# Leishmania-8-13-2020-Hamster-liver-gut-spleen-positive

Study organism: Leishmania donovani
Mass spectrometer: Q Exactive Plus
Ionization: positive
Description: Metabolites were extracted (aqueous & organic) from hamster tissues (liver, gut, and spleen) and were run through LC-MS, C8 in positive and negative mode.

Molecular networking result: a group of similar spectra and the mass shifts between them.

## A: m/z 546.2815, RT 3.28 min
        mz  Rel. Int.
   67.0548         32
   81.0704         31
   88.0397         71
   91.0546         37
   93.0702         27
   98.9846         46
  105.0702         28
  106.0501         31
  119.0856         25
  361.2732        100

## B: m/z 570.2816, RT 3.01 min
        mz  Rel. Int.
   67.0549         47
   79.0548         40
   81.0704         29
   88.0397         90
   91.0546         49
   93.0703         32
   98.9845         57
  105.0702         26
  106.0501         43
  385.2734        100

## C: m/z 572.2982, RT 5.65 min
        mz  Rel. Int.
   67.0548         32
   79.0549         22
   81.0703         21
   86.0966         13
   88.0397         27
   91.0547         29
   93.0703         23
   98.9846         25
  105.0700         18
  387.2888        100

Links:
B to C: +2.0166, +H2
A to B: +24.0001, +C2

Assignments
B: C28H44NO9P, [M+H]+: LPS 22:6 or an isomer (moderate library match).
C: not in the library; C28H46NO9P as [M+H]+, related to B by +H2. Most simply two more hydrogens (a reduced form), position undetermined.
A: Lipid LPS 20:4 (C26H44NO9P, [M+H]+); chains and positions are not fixed. (p = 0.91)
